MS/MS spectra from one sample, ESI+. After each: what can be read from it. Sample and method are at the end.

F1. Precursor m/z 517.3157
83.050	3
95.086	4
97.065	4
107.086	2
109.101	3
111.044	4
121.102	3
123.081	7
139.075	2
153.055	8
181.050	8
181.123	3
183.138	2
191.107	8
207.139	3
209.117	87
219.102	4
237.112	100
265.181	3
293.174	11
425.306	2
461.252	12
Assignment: Ion formula C30H45O7+; adduct and structure open. RT = 659 s.
Fragment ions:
m/z 237.112 C13H17O4+
m/z 219.102 C13H15O3+
m/z 209.117 C12H17O3+
m/z 191.107 C12H15O2+
m/z 181.050 C9H9O4+
m/z 153.055 C8H9O3+
m/z 111.044 C6H7O2+
m/z 97.065 C6H9O+

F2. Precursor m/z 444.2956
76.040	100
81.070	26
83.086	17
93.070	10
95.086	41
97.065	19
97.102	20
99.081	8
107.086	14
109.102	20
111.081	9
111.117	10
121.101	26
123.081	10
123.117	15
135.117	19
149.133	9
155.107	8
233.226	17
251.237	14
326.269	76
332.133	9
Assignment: C23H42NO7+; most likely C23H41NO7 as [M+H]+. No structure assigned. Likely class: Carboxylic acids and derivatives. RT = 629 s.
Fragment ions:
m/z 326.269 C19H36NO3+ (loss of C4H6O4)
m/z 251.237 C17H31O+ (loss of C6H11NO6)
m/z 233.226 C17H29+
m/z 155.107 C9H15O2+
m/z 149.133 C11H17+
m/z 135.117 C10H15+
m/z 123.117 C9H15+
m/z 111.117 C8H15+
m/z 111.081 C7H11O+
m/z 109.102 C8H13+
m/z 107.086 C8H11+
m/z 99.081 C6H11O+
m/z 97.102 C7H13+
m/z 97.065 C6H9O+
m/z 95.086 C7H11+
m/z 93.070 C7H9+
m/z 83.086 C6H11+
m/z 81.070 C6H9+
m/z 76.040 C2H6NO2+

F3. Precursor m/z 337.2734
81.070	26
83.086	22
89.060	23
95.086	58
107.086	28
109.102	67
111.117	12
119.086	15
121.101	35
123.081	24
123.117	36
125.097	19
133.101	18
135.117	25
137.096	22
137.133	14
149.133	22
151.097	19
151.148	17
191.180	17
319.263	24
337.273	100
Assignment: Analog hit: FA 20:2 | [M+H]+ | delta +27.9949 | +CO. Formula C21H36O3, [M+H]+. Treat the relationship as a lead only. RT = 635 s.
Fragment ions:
m/z 337.273 C21H37O3+ precursor
m/z 319.263 C21H35O2+ (loss of H2O)
m/z 191.180 C14H23+ (loss of C7H14O3)
m/z 151.148 C11H19+ (loss of C10H18O3)
m/z 149.133 C11H17+ (loss of C10H20O3)
m/z 137.133 C10H17+
m/z 135.117 C10H15+
m/z 133.101 C10H13+
m/z 125.097 C8H13O+
m/z 123.117 C9H15+
m/z 119.086 C9H11+
m/z 111.117 C8H15+
m/z 109.102 C8H13+
m/z 107.086 C8H11+
m/z 95.086 C7H11+
m/z 83.086 C6H11+
m/z 81.070 C6H9+

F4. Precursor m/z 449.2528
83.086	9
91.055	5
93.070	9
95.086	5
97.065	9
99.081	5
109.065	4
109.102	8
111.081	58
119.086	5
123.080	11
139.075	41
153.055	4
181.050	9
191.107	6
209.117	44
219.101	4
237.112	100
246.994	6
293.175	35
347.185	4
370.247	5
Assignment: Ion formula C25H37O7+; adduct and structure open. RT = 637 s.
Fragment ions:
m/z 293.175 C17H25O4+ (loss of C8H12O3)
m/z 237.112 C13H17O4+
m/z 209.117 C12H17O3+
m/z 191.107 C12H15O2+
m/z 181.050 C9H9O4+
m/z 153.055 C8H9O3+
m/z 119.086 C9H11+
m/z 111.081 C7H11O+
m/z 109.102 C8H13+
m/z 99.081 C6H11O+
m/z 97.065 C6H9O+
m/z 95.086 C7H11+
m/z 93.070 C7H9+
m/z 91.055 C7H7+
m/z 83.086 C6H11+

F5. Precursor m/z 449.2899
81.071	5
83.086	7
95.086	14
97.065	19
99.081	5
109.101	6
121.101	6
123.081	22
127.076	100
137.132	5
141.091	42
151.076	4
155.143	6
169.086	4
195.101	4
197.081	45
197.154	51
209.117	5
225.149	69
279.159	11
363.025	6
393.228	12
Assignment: Ion formula C26H41O6+; adduct and structure open. RT = 658 s.
Fragment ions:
m/z 393.228 C22H33O6+ (loss of C4H8)
m/z 279.159 C16H23O4+ (loss of C10H18O2)
m/z 225.149 C13H21O3+
m/z 197.154 C12H21O2+
m/z 197.081 C10H13O4+
m/z 195.101 C11H15O3+
m/z 169.086 C9H13O3+
m/z 155.143 C10H19O+
m/z 151.076 C9H11O2+
m/z 141.091 C8H13O2+
m/z 137.132 C10H17+
m/z 127.076 C7H11O2+
m/z 109.101 C8H13+
m/z 99.081 C6H11O+
m/z 97.065 C6H9O+
m/z 95.086 C7H11+
m/z 83.086 C6H11+
m/z 81.071 C6H9+

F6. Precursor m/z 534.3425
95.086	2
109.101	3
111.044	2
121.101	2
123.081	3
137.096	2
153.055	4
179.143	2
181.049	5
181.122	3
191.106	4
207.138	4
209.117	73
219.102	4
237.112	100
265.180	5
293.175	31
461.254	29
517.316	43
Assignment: C30H48NO7+; most likely C30H44O7 as [M+NH4]+. No structure assigned. RT = 659 s.
Fragment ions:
m/z 517.316 C30H45O7+ (loss of NH3)
m/z 461.254 C26H37O7+ (loss of C4H11N)
m/z 293.175 C17H25O4+
m/z 265.180 C16H25O3+
m/z 237.112 C13H17O4+
m/z 209.117 C12H17O3+

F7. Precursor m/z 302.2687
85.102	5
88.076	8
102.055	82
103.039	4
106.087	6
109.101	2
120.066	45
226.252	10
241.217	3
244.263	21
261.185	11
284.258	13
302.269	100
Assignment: C17H36NO3+; most likely C17H35NO3 as [M+H]+. No structure assigned. RT = 625 s.
Fragment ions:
m/z 302.269 C17H36NO3+ precursor
m/z 284.258 C17H34NO2+ (loss of H2O)
m/z 244.263 C15H34NO+ (loss of C2H2O2)
m/z 241.217 C15H29O2+ (loss of C2H7NO)
m/z 120.066 C4H10NO3+ (loss of C13H26)
m/z 106.087 C4H12NO2+ (loss of C13H24O)
m/z 103.039 C4H7O3+ (loss of C13H29N)
m/z 102.055 C4H8NO2+
m/z 88.076 C4H10NO+
m/z 85.102 C6H13+

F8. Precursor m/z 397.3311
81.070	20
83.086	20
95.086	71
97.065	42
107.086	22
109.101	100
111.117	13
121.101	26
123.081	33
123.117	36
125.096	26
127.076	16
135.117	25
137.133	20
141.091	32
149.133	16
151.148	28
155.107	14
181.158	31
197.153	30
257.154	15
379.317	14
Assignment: Ion formula C24H45O4+; adduct and structure open. RT = 647 s.
Fragment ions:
m/z 197.153 C12H21O2+
m/z 181.158 C12H21O+
m/z 155.107 C9H15O2+
m/z 151.148 C11H19+
m/z 149.133 C11H17+
m/z 141.091 C8H13O2+
m/z 137.133 C10H17+
m/z 135.117 C10H15+
m/z 127.076 C7H11O2+
m/z 125.096 C8H13O+
m/z 123.117 C9H15+
m/z 111.117 C8H15+
m/z 109.101 C8H13+
m/z 107.086 C8H11+
m/z 97.065 C6H9O+
m/z 95.086 C7H11+
m/z 83.086 C6H11+
m/z 81.070 C6H9+

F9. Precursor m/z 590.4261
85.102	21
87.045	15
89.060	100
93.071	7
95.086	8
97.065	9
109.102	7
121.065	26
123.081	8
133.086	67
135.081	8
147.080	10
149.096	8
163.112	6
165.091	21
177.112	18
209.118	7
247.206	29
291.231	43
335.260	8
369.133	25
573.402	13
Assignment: Ion formula C31H60NO9+; adduct and structure open. Likely class: Phenol ethers. RT = 635 s.
Fragment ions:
m/z 573.402 C31H57O9+ (loss of NH3)
m/z 291.231 C19H31O2+
m/z 247.206 C17H27O+
m/z 209.118 C12H17O3+
m/z 165.091 C10H13O2+
m/z 163.112 C11H15O+
m/z 149.096 C10H13O+
m/z 147.080 C10H11O+
m/z 135.081 C9H11O+
m/z 121.065 C8H9O+
m/z 109.102 C8H13+
m/z 97.065 C6H9O+
m/z 95.086 C7H11+
m/z 93.071 C7H9+
m/z 87.045 C4H7O2+
m/z 85.102 C6H13+

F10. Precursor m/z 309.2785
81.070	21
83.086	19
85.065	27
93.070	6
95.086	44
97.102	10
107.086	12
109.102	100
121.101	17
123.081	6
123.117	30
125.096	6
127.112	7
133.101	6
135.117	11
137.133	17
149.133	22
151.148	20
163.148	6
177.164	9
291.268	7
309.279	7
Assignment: C20H37O2+; most likely C20H36O2 as [M+H]+. No structure assigned. RT = 653 s.
Fragment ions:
m/z 309.279 C20H37O2+ precursor
m/z 291.268 C20H35O+ (loss of H2O)
m/z 177.164 C13H21+ (loss of C7H16O2)
m/z 163.148 C12H19+ (loss of C8H18O2)
m/z 151.148 C11H19+ (loss of C9H18O2)
m/z 149.133 C11H17+ (loss of C9H20O2)
m/z 137.133 C10H17+ (loss of C10H20O2)
m/z 135.117 C10H15+ (loss of C10H22O2)
m/z 133.101 C10H13+ (loss of C10H24O2)
m/z 127.112 C8H15O+ (loss of C12H22O)
m/z 125.096 C8H13O+ (loss of C12H24O)
m/z 123.117 C9H15+ (loss of C11H22O2)
m/z 109.102 C8H13+
m/z 107.086 C8H11+
m/z 97.102 C7H13+
m/z 95.086 C7H11+
m/z 93.070 C7H9+
m/z 85.065 C5H9O+
m/z 83.086 C6H11+
m/z 81.070 C6H9+

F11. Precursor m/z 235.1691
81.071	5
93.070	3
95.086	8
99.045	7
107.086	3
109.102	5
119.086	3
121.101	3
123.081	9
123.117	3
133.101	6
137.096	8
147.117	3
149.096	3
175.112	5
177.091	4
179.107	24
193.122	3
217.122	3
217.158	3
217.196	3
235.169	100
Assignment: Ion formula C15H23O2+; adduct and structure open. RT = 632 s.
Fragment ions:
m/z 235.169 C15H23O2+ precursor
m/z 217.158 C15H21O+ (loss of H2O)
m/z 193.122 C12H17O2+ (loss of C3H6)
m/z 179.107 C11H15O2+ (loss of C4H8)
m/z 177.091 C11H13O2+ (loss of C4H10)
m/z 175.112 C12H15O+ (loss of C3H8O)
m/z 149.096 C10H13O+ (loss of C5H10O)
m/z 147.117 C11H15+ (loss of C4H8O2)
m/z 133.101 C10H13+ (loss of C5H10O2)
m/z 123.117 C9H15+ (loss of C6H8O2)
m/z 119.086 C9H11+ (loss of C6H12O2)
m/z 109.102 C8H13+ (loss of C7H10O2)
m/z 107.086 C8H11+ (loss of C7H12O2)
m/z 99.045 C5H7O2+ (loss of C10H16)
m/z 95.086 C7H11+ (loss of C8H12O2)
m/z 93.070 C7H9+ (loss of C8H14O2)
m/z 81.071 C6H9+ (loss of C9H14O2)

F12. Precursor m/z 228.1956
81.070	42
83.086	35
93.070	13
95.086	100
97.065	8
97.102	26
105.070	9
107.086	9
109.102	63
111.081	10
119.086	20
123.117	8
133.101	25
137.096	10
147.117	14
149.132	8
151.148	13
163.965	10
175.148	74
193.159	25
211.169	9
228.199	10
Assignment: Ion formula C13H26NO2+; adduct and structure open. Likely class: Fatty Acyls. RT = 646 s.
Fragment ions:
m/z 228.199 C13H26NO2+ precursor
m/z 211.169 C13H23O2+ (loss of NH3)
m/z 193.159 C13H21O+ (loss of H2O + NH3)
m/z 175.148 C13H19+ (loss of 2 H2O + NH3)
m/z 151.148 C11H19+ (loss of C2H7NO2)
m/z 149.132 C11H17+ (loss of C2H9NO2)
m/z 147.117 C11H15+ (loss of C2H11NO2)
m/z 133.101 C10H13+ (loss of C3H13NO2)
m/z 123.117 C9H15+ (loss of C4H11NO2)
m/z 119.086 C9H11+ (loss of C4H15NO2)
m/z 111.081 C7H11O+ (loss of C6H15NO)
m/z 109.102 C8H13+ (loss of C5H13NO2)
m/z 107.086 C8H11+ (loss of C5H15NO2)
m/z 105.070 C8H9+ (loss of C5H17NO2)
m/z 97.102 C7H13+ (loss of C6H13NO2)
m/z 97.065 C6H9O+ (loss of C7H17NO)
m/z 95.086 C7H11+ (loss of C6H15NO2)
m/z 93.070 C7H9+ (loss of C6H17NO2)
m/z 83.086 C6H11+ (loss of C7H15NO2)
m/z 81.070 C6H9+ (loss of C7H17NO2)

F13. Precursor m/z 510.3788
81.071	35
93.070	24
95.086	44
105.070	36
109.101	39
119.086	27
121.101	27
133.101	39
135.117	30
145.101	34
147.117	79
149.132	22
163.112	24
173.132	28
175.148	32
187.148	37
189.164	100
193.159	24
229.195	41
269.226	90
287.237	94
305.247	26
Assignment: Ion formula C29H52NO6+; adduct and structure open. RT = 646 s.
Fragment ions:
m/z 305.247 C20H33O2+
m/z 287.237 C20H31O+
m/z 269.226 C20H29+
m/z 229.195 C17H25+
m/z 193.159 C13H21O+
m/z 189.164 C14H21+
m/z 187.148 C14H19+
m/z 175.148 C13H19+
m/z 173.132 C13H17+
m/z 163.112 C11H15O+
m/z 149.132 C11H17+
m/z 147.117 C11H15+
m/z 145.101 C11H13+
m/z 135.117 C10H15+
m/z 133.101 C10H13+
m/z 119.086 C9H11+
m/z 109.101 C8H13+
m/z 105.070 C8H9+
m/z 95.086 C7H11+
m/z 93.070 C7H9+
m/z 81.071 C6H9+

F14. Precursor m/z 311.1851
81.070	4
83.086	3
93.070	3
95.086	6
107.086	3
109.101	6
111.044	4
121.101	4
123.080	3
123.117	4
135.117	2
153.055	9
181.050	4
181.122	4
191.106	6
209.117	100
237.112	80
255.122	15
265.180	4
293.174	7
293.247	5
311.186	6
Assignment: Ion formula probably C17H27O5+. RT = 641 s.
Fragment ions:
m/z 311.186 C17H27O5+ precursor
m/z 293.174 C17H25O4+ (loss of H2O)
m/z 255.122 C13H19O5+ (loss of C4H8)
m/z 237.112 C13H17O4+ (loss of C4H10O)
m/z 209.117 C12H17O3+ (loss of C5H10O2)
m/z 191.106 C12H15O2+ (loss of C5H12O3)
m/z 181.050 C9H9O4+ (loss of C8H18O)
m/z 153.055 C8H9O3+ (loss of C9H18O2)
m/z 111.044 C6H7O2+
m/z 109.101 C8H13+
m/z 95.086 C7H11+
m/z 81.070 C6H9+

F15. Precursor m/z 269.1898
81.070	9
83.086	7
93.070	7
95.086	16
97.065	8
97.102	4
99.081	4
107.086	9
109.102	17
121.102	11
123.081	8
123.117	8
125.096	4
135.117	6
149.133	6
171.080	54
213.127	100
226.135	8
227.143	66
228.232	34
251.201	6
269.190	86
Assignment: Ion formula C19H25O+; adduct and structure open. RT = 643 s.
Possible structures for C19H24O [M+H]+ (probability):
CC1CCCC2(C)C1=CC(=O)c1cc(C(C)C)ccc12 0.10
something else 0.90
Fragment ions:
m/z 269.190 C19H25O+ precursor
m/z 227.143 C16H19O+ (loss of C3H6)
m/z 213.127 C15H17O+ (loss of C4H8)
m/z 171.080 C12H11O+ (loss of C7H14)
m/z 149.133 C11H17+ (loss of C8H8O)
m/z 135.117 C10H15+ (loss of C9H10O)
m/z 125.096 C8H13O+ (loss of C11H12)
m/z 123.117 C9H15+ (loss of C10H10O)
m/z 109.102 C8H13+ (loss of C11H12O)
m/z 107.086 C8H11+ (loss of C11H14O)
m/z 97.102 C7H13+ (loss of C12H12O)
m/z 97.065 C6H9O+ (loss of C13H16)
m/z 95.086 C7H11+ (loss of C12H14O)
m/z 93.070 C7H9+ (loss of C12H16O)
m/z 83.086 C6H11+ (loss of C13H14O)
m/z 81.070 C6H9+ (loss of C13H16O)

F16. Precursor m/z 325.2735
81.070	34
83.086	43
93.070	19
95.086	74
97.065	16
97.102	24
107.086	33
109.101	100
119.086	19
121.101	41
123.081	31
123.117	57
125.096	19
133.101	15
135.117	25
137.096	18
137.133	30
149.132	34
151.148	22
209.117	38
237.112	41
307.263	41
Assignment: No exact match. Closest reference: FA 16:1 ([M+H]+ 255.2319), shifted by +70.0419 (+C4H6O). Formula C20H36O3, [M+H]+. Treat the relationship as a lead only. RT = 632 s.
Fragment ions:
m/z 307.263 C20H35O2+ (loss of H2O)
m/z 151.148 C11H19+ (loss of C9H18O3)
m/z 149.132 C11H17+ (loss of C9H20O3)
m/z 137.133 C10H17+ (loss of C10H20O3)
m/z 135.117 C10H15+ (loss of C10H22O3)
m/z 125.096 C8H13O+
m/z 123.117 C9H15+
m/z 109.101 C8H13+
m/z 107.086 C8H11+
m/z 97.102 C7H13+
m/z 97.065 C6H9O+
m/z 95.086 C7H11+
m/z 93.070 C7H9+
m/z 83.086 C6H11+
m/z 81.070 C6H9+

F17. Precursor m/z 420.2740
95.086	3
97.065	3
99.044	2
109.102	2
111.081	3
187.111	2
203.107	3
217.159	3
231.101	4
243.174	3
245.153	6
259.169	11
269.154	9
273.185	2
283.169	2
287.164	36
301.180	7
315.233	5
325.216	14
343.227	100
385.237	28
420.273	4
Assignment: Ion formula C24H38NO5+; adduct and structure open. RT = 635 s.
Fragment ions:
m/z 420.273 C24H38NO5+ precursor
m/z 385.237 C24H33O4+ (loss of H2O + NH3)
m/z 343.227 C22H31O3+ (loss of C2H7NO2)
m/z 325.216 C22H29O2+ (loss of C2H9NO3)
m/z 315.233 C21H31O2+ (loss of C3H7NO3)
m/z 301.180 C19H25O3+ (loss of C5H13NO2)
m/z 287.164 C18H23O3+ (loss of C6H15NO2)
m/z 259.169 C17H23O2+ (loss of C7H15NO3)
m/z 245.153 C16H21O2+ (loss of C8H17NO3)
m/z 231.101 C14H15O3+ (loss of C10H23NO2)

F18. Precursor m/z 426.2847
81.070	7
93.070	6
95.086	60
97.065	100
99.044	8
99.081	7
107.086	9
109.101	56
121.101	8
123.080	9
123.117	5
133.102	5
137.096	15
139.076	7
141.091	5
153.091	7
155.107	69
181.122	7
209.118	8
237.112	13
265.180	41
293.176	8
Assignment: Ion formula probably C23H40NO6+. RT = 631 s.
Fragment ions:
m/z 293.176 C17H25O4+ (loss of C6H15NO2)
m/z 265.180 C16H25O3+ (loss of C7H15NO3)
m/z 237.112 C13H17O4+ (loss of C10H23NO2)
m/z 209.118 C12H17O3+
m/z 181.122 C11H17O2+
m/z 155.107 C9H15O2+
m/z 153.091 C9H13O2+
m/z 141.091 C8H13O2+
m/z 133.102 C10H13+
m/z 123.117 C9H15+
m/z 109.101 C8H13+
m/z 107.086 C8H11+
m/z 99.081 C6H11O+
m/z 99.044 C5H7O2+
m/z 97.065 C6H9O+
m/z 95.086 C7H11+
m/z 93.070 C7H9+
m/z 81.070 C6H9+

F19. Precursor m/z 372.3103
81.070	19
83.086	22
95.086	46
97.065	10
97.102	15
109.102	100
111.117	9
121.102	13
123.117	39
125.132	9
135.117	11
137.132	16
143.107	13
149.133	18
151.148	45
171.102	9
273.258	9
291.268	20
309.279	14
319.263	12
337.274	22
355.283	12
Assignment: C21H42NO4+; most likely C21H38O4 as [M+NH4]+. No structure assigned. RT = 619 s.
Fragment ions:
m/z 337.274 C21H37O3+ (loss of H2O + NH3)
m/z 319.263 C21H35O2+ (loss of 2 H2O + NH3)
m/z 309.279 C20H37O2+ (loss of CH5NO2)
m/z 291.268 C20H35O+ (loss of CH7NO3)
m/z 273.258 C20H33+ (loss of CH9NO4)
m/z 171.102 C9H15O3+
m/z 151.148 C11H19+
m/z 149.133 C11H17+
m/z 143.107 C8H15O2+
m/z 137.132 C10H17+
m/z 135.117 C10H15+
m/z 125.132 C9H17+
m/z 123.117 C9H15+
m/z 111.117 C8H15+
m/z 109.102 C8H13+
m/z 97.102 C7H13+
m/z 97.065 C6H9O+
m/z 95.086 C7H11+
m/z 83.086 C6H11+
m/z 81.070 C6H9+

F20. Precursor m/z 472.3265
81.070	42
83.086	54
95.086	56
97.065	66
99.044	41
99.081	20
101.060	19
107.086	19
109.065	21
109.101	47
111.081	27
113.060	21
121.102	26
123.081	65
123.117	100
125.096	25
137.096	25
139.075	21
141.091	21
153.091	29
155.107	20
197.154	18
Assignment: C25H46NO7+; most likely C25H42O7 as [M+NH4]+. No structure assigned. RT = 625 s.
Fragment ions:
m/z 197.154 C12H21O2+
m/z 155.107 C9H15O2+
m/z 153.091 C9H13O2+
m/z 141.091 C8H13O2+
m/z 125.096 C8H13O+
m/z 123.117 C9H15+
m/z 113.060 C6H9O2+
m/z 111.081 C7H11O+
m/z 109.101 C8H13+
m/z 109.065 C7H9O+
m/z 107.086 C8H11+
m/z 101.060 C5H9O2+
m/z 99.081 C6H11O+
m/z 99.044 C5H7O2+
m/z 97.065 C6H9O+
m/z 95.086 C7H11+
m/z 83.086 C6H11+
m/z 81.070 C6H9+

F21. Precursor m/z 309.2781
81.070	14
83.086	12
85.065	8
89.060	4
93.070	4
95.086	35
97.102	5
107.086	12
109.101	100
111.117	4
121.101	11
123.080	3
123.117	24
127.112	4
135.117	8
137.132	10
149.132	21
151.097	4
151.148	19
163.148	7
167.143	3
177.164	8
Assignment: C20H37O2+; most likely C20H36O2 as [M+H]+. No structure assigned. RT = 621 s.
Fragment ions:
m/z 177.164 C13H21+ (loss of C7H16O2)
m/z 163.148 C12H19+ (loss of C8H18O2)
m/z 151.148 C11H19+ (loss of C9H18O2)
m/z 149.132 C11H17+ (loss of C9H20O2)
m/z 137.132 C10H17+ (loss of C10H20O2)
m/z 135.117 C10H15+ (loss of C10H22O2)
m/z 123.117 C9H15+ (loss of C11H22O2)
m/z 109.101 C8H13+
m/z 107.086 C8H11+
m/z 97.102 C7H13+
m/z 95.086 C7H11+
m/z 93.070 C7H9+
m/z 85.065 C5H9O+
m/z 83.086 C6H11+
m/z 81.070 C6H9+

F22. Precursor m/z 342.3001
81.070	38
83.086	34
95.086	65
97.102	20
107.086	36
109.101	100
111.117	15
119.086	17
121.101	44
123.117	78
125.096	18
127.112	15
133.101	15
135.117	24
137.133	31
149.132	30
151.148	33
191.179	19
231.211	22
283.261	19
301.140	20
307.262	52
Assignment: C20H40NO3+; most likely C20H36O3 as [M+NH4]+. No structure assigned. RT = 631 s.
Fragment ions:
m/z 231.211 C17H27+ (loss of C3H13NO3)
m/z 151.148 C11H19+ (loss of C9H21NO3)
m/z 149.132 C11H17+ (loss of C9H23NO3)
m/z 137.133 C10H17+
m/z 135.117 C10H15+
m/z 133.101 C10H13+
m/z 127.112 C8H15O+
m/z 125.096 C8H13O+
m/z 123.117 C9H15+
m/z 119.086 C9H11+
m/z 111.117 C8H15+
m/z 109.101 C8H13+
m/z 107.086 C8H11+
m/z 97.102 C7H13+
m/z 95.086 C7H11+
m/z 83.086 C6H11+
m/z 81.070 C6H9+

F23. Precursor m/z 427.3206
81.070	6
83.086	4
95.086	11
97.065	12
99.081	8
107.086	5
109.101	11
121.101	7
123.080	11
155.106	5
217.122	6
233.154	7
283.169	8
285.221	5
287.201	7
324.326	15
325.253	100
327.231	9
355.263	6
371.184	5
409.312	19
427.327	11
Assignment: Ion formula C28H43O3+; adduct and structure open. RT = 652 s.
Fragment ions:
m/z 427.327 C28H43O3+ precursor
m/z 409.312 C28H41O2+ (loss of H2O)
m/z 355.263 C24H35O2+ (loss of C4H8O)
m/z 327.231 C22H31O2+ (loss of C6H12O)
m/z 325.253 C23H33O+ (loss of C5H10O2)
m/z 287.201 C19H27O2+ (loss of C9H16O)
m/z 285.221 C20H29O+ (loss of C8H14O2)
m/z 283.169 C19H23O2+ (loss of C9H20O)
m/z 233.154 C15H21O2+ (loss of C13H22O)
m/z 217.122 C14H17O2+
m/z 155.106 C9H15O2+
m/z 109.101 C8H13+
m/z 107.086 C8H11+
m/z 99.081 C6H11O+
m/z 97.065 C6H9O+
m/z 95.086 C7H11+
m/z 83.086 C6H11+
m/z 81.070 C6H9+

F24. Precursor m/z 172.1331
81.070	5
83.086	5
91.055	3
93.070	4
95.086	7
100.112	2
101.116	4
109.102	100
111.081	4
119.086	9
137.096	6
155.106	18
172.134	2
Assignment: C9H18NO2+; most likely C9H14O2 as [M+NH4]+. No structure assigned. RT = 643 s.
Fragment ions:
m/z 172.134 C9H18NO2+ precursor
m/z 155.106 C9H15O2+ (loss of NH3)
m/z 119.086 C9H11+ (loss of 2 H2O + NH3)
m/z 111.081 C7H11O+ (loss of C2H7NO)
m/z 109.102 C8H13+ (loss of CH5NO2)
m/z 95.086 C7H11+ (loss of C2H7NO2)
m/z 83.086 C6H11+ (loss of C3H7NO2)
m/z 81.070 C6H9+ (loss of C3H9NO2)

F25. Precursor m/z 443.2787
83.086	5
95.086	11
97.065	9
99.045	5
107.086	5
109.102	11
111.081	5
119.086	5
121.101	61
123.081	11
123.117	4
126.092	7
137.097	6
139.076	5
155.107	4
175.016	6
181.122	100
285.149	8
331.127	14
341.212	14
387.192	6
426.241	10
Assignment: Ion formula C27H39O5+; adduct and structure open. RT = 632 s.
Fragment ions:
m/z 341.212 C22H29O3+ (loss of C5H10O2)
m/z 285.149 C18H21O3+ (loss of C9H18O2)
m/z 181.122 C11H17O2+
m/z 155.107 C9H15O2+
m/z 123.117 C9H15+
m/z 119.086 C9H11+
m/z 111.081 C7H11O+
m/z 109.102 C8H13+
m/z 107.086 C8H11+
m/z 99.045 C5H7O2+
m/z 97.065 C6H9O+
m/z 95.086 C7H11+
m/z 83.086 C6H11+

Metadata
MS platform: Q Exactive
Run type: blank
Method: IODA acquisition, positive mode
Data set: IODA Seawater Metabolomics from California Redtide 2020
